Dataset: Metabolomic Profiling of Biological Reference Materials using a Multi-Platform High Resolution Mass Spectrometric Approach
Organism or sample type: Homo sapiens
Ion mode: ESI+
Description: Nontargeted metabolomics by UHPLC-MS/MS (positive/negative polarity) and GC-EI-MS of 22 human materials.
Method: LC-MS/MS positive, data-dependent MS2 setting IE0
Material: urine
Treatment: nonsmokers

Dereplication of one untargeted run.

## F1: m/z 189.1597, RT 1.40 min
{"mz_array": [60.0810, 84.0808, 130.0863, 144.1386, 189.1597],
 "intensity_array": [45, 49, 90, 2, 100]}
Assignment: The ion is C9H21N2O2+. Class: Carboxylic acids and derivatives. Confidence 1.00.
Fragment ions: 60.0810: C3H10N+; 84.0808: C5H10N+; 130.0863: C6H12NO2+ (C3H9N lost); 189.1597: precursor

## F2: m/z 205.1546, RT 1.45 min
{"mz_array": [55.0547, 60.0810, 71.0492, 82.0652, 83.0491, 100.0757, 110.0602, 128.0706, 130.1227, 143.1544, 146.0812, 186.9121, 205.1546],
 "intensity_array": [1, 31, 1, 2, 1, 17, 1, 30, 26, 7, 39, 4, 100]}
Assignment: The ion is C9H21N2O3+. Class: Carboxylic acids and derivatives. Confidence 0.99.
Fragment ions: 60.0810: C3H10N+; 82.0652: C5H8N+; 100.0757: C5H10NO+; 128.0706: C6H10NO2+ (C3H11NO lost); 130.1227: C7H16NO+ (C2H5NO2 lost); 143.1544: C8H19N2+ (CH2O3 lost); 146.0812: C6H12NO3+ (C3H9N lost); 205.1546: precursor

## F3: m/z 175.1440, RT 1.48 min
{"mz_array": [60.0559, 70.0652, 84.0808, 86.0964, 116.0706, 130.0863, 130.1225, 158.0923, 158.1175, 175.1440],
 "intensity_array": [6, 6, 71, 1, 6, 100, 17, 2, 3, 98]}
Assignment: Ion C8H19N2O2+, likely [M+H]+ of C8H18N2O2; structure open. Class: Carboxylic acids and derivatives. Confidence 0.81.
Chance of each structure for C8H18N2O2 [M+H]+: N6,N6-Dimethyllysine, CN(C)CCCCC(N)C(=O)O (0.38); 2-amino-6-(ethylamino)hexanoic acid, CCNCCCCC(N)C(=O)O (0.05); something else (0.57)
Fragment ions: 70.0652: C4H8N+; 84.0808: C5H10N+ (C3H9NO2 lost); 116.0706: C5H10NO2+ (C3H9N lost); 130.0863: C6H12NO2+ (C2H7N lost); 130.1225: C7H16NO+ (CH3NO lost); 175.1440: precursor

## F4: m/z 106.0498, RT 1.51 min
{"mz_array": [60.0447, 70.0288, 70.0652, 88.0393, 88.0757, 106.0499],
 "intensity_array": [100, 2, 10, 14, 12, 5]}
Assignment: The ion is C3H8NO3+. Class: Carboxylic acids and derivatives. Confidence 1.00.
Fragment ions: 60.0447: C2H6NO+ (CH2O2 lost); 88.0393: C3H6NO2+ (H2O lost); 106.0499: precursor

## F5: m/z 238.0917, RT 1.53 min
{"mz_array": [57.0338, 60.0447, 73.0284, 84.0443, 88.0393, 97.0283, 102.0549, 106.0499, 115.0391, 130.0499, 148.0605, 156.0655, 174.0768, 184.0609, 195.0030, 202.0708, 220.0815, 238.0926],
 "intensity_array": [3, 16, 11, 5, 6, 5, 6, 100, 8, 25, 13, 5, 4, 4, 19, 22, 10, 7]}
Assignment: The ion is C8H16NO7+. Class: Carboxylic acids and derivatives. Confidence 1.00.
Fragment ions: 60.0447: C2H6NO+; 73.0284: C3H5O2+; 84.0443: C4H6NO+; 88.0393: C3H6NO2+; 97.0283: C5H5O2+; 102.0549: C4H8NO2+; 106.0499: C3H8NO3+; 115.0391: C5H7O3+; 130.0499: C5H8NO3+; 148.0605: C5H10NO4+ (C3H6O3 lost); 156.0655: C7H10NO3+ (CH6O4 lost); 174.0768: C7H12NO4+ (CH2O2 + H2O lost); 184.0609: C8H10NO4+ (3 H2O lost); 202.0708: C8H12NO5+ (2 H2O lost); 220.0815: C8H14NO6+ (H2O lost); 238.0926: precursor

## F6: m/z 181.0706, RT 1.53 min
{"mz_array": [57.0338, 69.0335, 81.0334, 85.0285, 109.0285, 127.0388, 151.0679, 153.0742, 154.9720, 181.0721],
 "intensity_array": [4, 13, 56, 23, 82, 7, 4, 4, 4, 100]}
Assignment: C6H12O6, [M+H]+: myo-Inositol or an isomer (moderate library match). OC1C(O)C(O)C(O)C(O)C1O. Class: Organooxygen compounds.
Fragment ions: 69.0335: C4H5O+; 81.0334: C5H5O+; 85.0285: C4H5O2+ (C2H8O4 lost); 109.0285: C6H5O2+ (H8O4 lost); 127.0388: C6H7O3+ (3 H2O lost); 181.0721: precursor

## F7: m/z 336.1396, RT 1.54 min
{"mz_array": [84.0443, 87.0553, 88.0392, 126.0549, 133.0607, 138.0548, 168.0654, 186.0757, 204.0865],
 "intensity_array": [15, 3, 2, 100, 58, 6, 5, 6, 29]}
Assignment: Putatively Aspartylglycosamine (C12H21N3O8, [M+H]+): CC(=O)NC1C(NC(=O)CC(N)C(=O)O)OC(CO)C(O)C1O. Belongs to Fatty Acyls.
Fragment ions: 84.0443: C4H6NO+; 87.0553: C3H7N2O+; 126.0549: C6H8NO2+; 133.0607: C4H9N2O3+ (*NC(=O)CC(N)C(=O)O); 138.0548: C7H8NO2+; 168.0654: C8H10NO3+; 186.0757: C8H12NO4+; 204.0865: C8H14NO5+ HexNAc oxonium

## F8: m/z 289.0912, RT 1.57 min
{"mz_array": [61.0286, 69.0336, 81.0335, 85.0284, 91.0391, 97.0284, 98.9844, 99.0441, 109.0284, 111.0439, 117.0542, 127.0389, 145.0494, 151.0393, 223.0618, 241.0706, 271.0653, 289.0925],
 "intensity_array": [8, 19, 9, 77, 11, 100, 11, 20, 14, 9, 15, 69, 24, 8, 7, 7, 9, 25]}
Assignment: The ion is C12H17O8+. Confidence 1.00.
Fragment ions: 61.0286: C2H5O2+; 69.0336: C4H5O+; 81.0335: C5H5O+; 85.0284: C4H5O2+; 91.0391: C3H7O3+; 97.0284: C5H5O2+; 99.0441: C5H7O2+; 109.0284: C6H5O2+; 111.0439: C6H7O2+; 117.0542: C5H9O3+; 127.0389: C6H7O3+; 145.0494: C6H9O4+; 151.0393: C8H7O3+; 241.0706: C11H13O6+ (CH4O2 lost); 289.0925: precursor

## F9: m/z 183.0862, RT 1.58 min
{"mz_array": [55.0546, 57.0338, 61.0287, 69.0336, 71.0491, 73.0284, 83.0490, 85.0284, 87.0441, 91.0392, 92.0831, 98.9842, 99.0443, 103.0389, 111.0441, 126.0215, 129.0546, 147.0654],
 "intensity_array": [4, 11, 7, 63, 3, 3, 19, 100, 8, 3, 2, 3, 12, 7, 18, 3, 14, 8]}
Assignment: [M+H]+ of C6H14O6. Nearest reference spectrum Mannitol, OCC(O)C(O)C(O)C(O)CO; the fit is partial, so an isomer is as likely. (Organic oxygen compounds > Organooxygen compounds).
Fragment ions: 55.0546: C4H7+; 57.0338: C3H5O+; 61.0287: C2H5O2+; 69.0336: C4H5O+; 71.0491: C4H7O+; 73.0284: C3H5O2+; 83.0490: C5H7O+; 85.0284: C4H5O2+ (C2H10O4 lost); 87.0441: C4H7O2+ (C2H8O4 lost); 91.0392: C3H7O3+ (C3H8O3 lost); 99.0443: C5H7O2+ (CH8O4 lost); 103.0389: C4H7O3+ (C2H8O3 lost); 111.0441: C6H7O2+ (H8O4 lost); 129.0546: C6H9O3+ (3 H2O lost); 147.0654: C6H11O4+ (2 H2O lost)

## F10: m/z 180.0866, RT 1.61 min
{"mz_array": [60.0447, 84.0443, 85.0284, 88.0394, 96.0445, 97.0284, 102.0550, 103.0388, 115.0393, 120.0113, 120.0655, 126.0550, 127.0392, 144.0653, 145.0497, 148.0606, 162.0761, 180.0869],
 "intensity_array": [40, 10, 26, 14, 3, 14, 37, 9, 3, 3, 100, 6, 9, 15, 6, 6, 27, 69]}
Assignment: Ion C6H14NO5+, likely [M+H]+ of C6H13NO5; structure open. Confidence 0.88.
Chance of each structure for C6H13NO5 [M+H]+: 3-amino-4,5,6-trihydroxyhexanoic acid, NC(CC(=O)O)C(O)C(O)CO (0.13); COC(=O)C(N)C(O)C(O)CO (in silico) (0.03); something else (0.84)
Fragment ions: 60.0447: C2H6NO+; 84.0443: C4H6NO+ (C2H8O4 lost); 85.0284: C4H5O2+ (C2H9NO3 lost); 88.0394: C3H6NO2+ (C3H8O3 lost); 97.0284: C5H5O2+ (CH9NO3 lost); 102.0550: C4H8NO2+ (C2H6O3 lost); 103.0388: C4H7O3+ (C2H7NO2 lost); 120.0655: C4H10NO3+ (C2H4O2 lost); 126.0550: C6H8NO2+ (3 H2O lost); 127.0392: C6H7O3+ (2 H2O + NH3 lost); 144.0653: C6H10NO3+ (2 H2O lost); 145.0497: C6H9O4+ (H2O + NH3 lost); 148.0606: C5H10NO4+ (CH4O lost); 162.0761: C6H12NO4+ (H2O lost); 180.0869: precursor

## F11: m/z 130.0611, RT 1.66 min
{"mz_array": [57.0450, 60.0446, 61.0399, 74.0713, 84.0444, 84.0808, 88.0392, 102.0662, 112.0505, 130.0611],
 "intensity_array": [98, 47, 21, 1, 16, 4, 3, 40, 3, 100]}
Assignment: The ion is C4H8N3O2+. May be an in-source fragment. Confidence 1.00.
Fragment ions: 57.0450: C2H5N2+ (C2H3NO2 lost); 60.0446: C2H6NO+ (C2H2N2O lost); 102.0662: C3H8N3O+ (CO lost); 130.0611: precursor

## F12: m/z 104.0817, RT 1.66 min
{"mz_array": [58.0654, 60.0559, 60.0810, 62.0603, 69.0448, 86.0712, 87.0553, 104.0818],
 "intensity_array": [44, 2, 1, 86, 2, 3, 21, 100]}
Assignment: Ion C3H10N3O+, likely [M+H]+ of C3H9N3O; structure open. Class: Organonitrogen compounds. Confidence 1.00.
Chance of each structure for C3H9N3O [M+H]+: 2-(2-hydroxyethyl)guanidine, NC(N)=NCCO (0.43); something else (0.57)
Fragment ions: 62.0603: C2H8NO+ (CH2N2 lost); 87.0553: C3H7N2O+ (NH3 lost); 104.0818: precursor

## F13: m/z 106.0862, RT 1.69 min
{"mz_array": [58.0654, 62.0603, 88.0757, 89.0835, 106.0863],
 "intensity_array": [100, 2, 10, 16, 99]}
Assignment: Ion C4H12NO2+, likely [M+H]+ of C4H11NO2; structure open. Confidence 0.92.
Chance of each structure for C4H11NO2 [M+H]+: 2-hydroxy-N,N-dimethylethanamine oxide, C[N+](C)([O-])CCO (0.49); something else (0.51)
Fragment ions: 58.0654: C3H8N+ (CH4O2 lost); 88.0757: C4H10NO+ (H2O lost); 106.0863: precursor

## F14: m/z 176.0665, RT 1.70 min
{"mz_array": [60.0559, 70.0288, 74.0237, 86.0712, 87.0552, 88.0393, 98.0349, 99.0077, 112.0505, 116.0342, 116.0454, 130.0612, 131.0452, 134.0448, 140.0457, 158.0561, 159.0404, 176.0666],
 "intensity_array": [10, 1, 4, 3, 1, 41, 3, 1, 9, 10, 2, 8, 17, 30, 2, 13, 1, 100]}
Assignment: Guanidinosuccinate, C5H9N3O4, [M+H]+, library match (level 2). SMILES N=C(N)NC(CC(=O)O)C(=O)O. Class: Carboxylic acids and derivatives.
Fragment ions: 70.0288: C3H4NO+; 74.0237: C2H4NO2+; 86.0712: C3H8N3+ (C2H2O4 lost); 87.0552: C3H7N2O+ (C2H3NO3 lost); 88.0393: C3H6NO2+ (C2H4N2O2 lost); 98.0349: C3H4N3O+ (C2H6O3 lost); 99.0077: C4H3O3+ (CH7N3O lost); 112.0505: C4H6N3O+ (CH2O2 + H2O lost); 116.0342: C4H6NO3+ (CH4N2O lost); 116.0454: C3H6N3O2+ (C2H4O2 lost); 130.0612: C4H8N3O2+ (CH2O2 lost); 131.0452: C4H7N2O3+ (CH3NO lost); 134.0448: C4H8NO4+ (CH2N2 lost); 140.0457: C5H6N3O2+ (2 H2O lost); 158.0561: C5H8N3O3+ (H2O lost); 159.0404: C5H7N2O4+ (NH3 lost); 176.0666: precursor

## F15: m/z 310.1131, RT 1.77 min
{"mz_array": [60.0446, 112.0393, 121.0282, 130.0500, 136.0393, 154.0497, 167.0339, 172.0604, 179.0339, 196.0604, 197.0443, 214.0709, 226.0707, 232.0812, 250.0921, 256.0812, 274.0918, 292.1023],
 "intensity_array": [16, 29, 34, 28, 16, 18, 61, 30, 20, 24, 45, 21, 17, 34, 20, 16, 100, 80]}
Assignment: [M+H]+ of N-acetylneuraminate (C11H19NO9); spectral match. CC(=O)NC1C(O)CC(O)(C(=O)O)OC1C(O)C(O)CO Ambiguous: Aceneuramic acid (CC(=O)NC(C(O)CC(=O)C(=O)O)C(O)C(O)C(O)CO) fits too. (Organic oxygen compounds / Organooxygen compounds).
Fragment ions: 60.0446: C2H6NO+; 112.0393: C5H6NO2+; 121.0282: C7H5O2+; 130.0500: C5H8NO3+; 136.0393: C7H6NO2+; 154.0497: C7H8NO3+; 167.0339: C8H7O4+; 172.0604: C7H10NO4+; 179.0339: C9H7O4+; 196.0604: C9H10NO4+; 197.0443: C9H9O5+; 214.0709: C9H12NO5+ (C2H8O4 lost); 226.0707: C10H12NO5+ (CH8O4 lost); 232.0812: C9H14NO6+ (C2H6O3 lost); 250.0921: C9H16NO7+ (C2H4O2 lost); 256.0812: C11H14NO6+ (3 H2O lost); 274.0918: C11H16NO7+ (2 H2O lost); 292.1023: C11H18NO8+ (H2O lost)

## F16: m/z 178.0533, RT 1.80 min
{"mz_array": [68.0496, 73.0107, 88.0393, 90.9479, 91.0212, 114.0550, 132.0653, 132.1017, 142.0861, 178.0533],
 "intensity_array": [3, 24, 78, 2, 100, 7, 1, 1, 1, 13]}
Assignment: Ion C6H12NO3S+, likely [M+H]+ of C6H11NO3S; structure open. Class: Carboxylic acids and derivatives. Confidence 0.97.
Chance of each structure for C6H11NO3S [M+H]+: S-(1-Propenyl)-cysteine sulfoxide, CC=C[S+]([O-])CC(N)C(=O)O (0.47); 5-methyl-1-oxo-1,4-thiazinane-2-carboxylic acid, CC1C[S+]([O-])C(C(=O)O)CN1 (0.11); 5-methyl-1-oxido-1,4-thiazinan-1-ium-3-carboxylic acid, CC1C[S+]([O-])CC(C(=O)O)N1 (0.06); something else (0.36)
Fragment ions: 73.0107: C3H5S+; 88.0393: C3H6NO2+ (C3H6OS lost); 91.0212: C3H7OS+ (C3H5NO2 lost); 114.0550: C5H8NO2+ (CH4OS lost); 178.0533: precursor

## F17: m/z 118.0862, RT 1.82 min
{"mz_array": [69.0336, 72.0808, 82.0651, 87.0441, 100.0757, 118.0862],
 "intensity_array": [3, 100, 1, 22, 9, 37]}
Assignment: The ion is C5H12NO2+. Confidence 1.00.
Fragment ions: 72.0808: C4H10N+ (CH2O2 lost); 87.0441: C4H7O2+ (CH5N lost); 100.0757: C5H10NO+ (H2O lost); 118.0862: precursor

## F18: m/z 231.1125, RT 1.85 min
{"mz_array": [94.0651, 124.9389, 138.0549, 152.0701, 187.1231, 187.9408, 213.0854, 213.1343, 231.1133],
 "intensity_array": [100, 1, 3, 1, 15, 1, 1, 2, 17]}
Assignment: The ion is C13H15N2O2+. Confidence 0.99.
Fragment ions: 94.0651: C6H8N+; 187.1231: C12H15N2+ (CO2 lost); 231.1133: precursor

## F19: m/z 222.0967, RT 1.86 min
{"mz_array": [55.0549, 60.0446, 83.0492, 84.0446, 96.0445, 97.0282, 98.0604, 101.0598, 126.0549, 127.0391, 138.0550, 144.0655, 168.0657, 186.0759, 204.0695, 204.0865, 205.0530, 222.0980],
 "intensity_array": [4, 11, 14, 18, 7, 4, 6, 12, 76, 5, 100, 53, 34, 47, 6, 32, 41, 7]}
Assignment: N-acetylglucosamine, C8H15NO6, [M+H]+, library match (level 2). SMILES CC(=O)NC1C(O)OC(CO)C(O)C1O Ambiguous: N-Acetyl-D-Mannosamine (CC(=O)NC(C=O)C(O)C(O)C(O)CO) fits too. Class: Organic oxygen compounds / Organooxygen compounds.
Fragment ions: 60.0446: C2H6NO+; 84.0446: C4H6NO+; 96.0445: C5H6NO+; 97.0282: C5H5O2+; 98.0604: C5H8NO+; 126.0549: C6H8NO2+ (C2H8O4 lost); 127.0391: C6H7O3+ (C2H9NO3 lost); 138.0550: C7H8NO2+ (CH8O4 lost); 144.0655: C6H10NO3+ (C2H6O3 lost); 168.0657: C8H10NO3+ (3 H2O lost); 186.0759: C8H12NO4+ (2 H2O lost); 204.0865: C8H14NO5+ (H2O lost); 222.0980: precursor

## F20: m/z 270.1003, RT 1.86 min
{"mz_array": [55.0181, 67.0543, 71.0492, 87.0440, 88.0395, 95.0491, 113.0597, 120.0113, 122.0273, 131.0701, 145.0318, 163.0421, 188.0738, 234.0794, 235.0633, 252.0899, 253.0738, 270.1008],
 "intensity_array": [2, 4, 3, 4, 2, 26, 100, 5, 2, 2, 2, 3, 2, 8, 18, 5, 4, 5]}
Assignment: The ion is C9H20NO6S+. Class: Carboxylic acids and derivatives. Confidence 0.99.
Fragment ions: 67.0543: C5H7+; 95.0491: C6H7O+; 113.0597: C6H9O2+; 120.0113: C3H6NO2S+; 234.0794: C9H16NO4S+ (2 H2O lost); 235.0633: C9H15O5S+ (H2O + NH3 lost); 252.0899: C9H18NO5S+ (H2O lost); 253.0738: C9H17O6S+ (NH3 lost); 270.1008: precursor
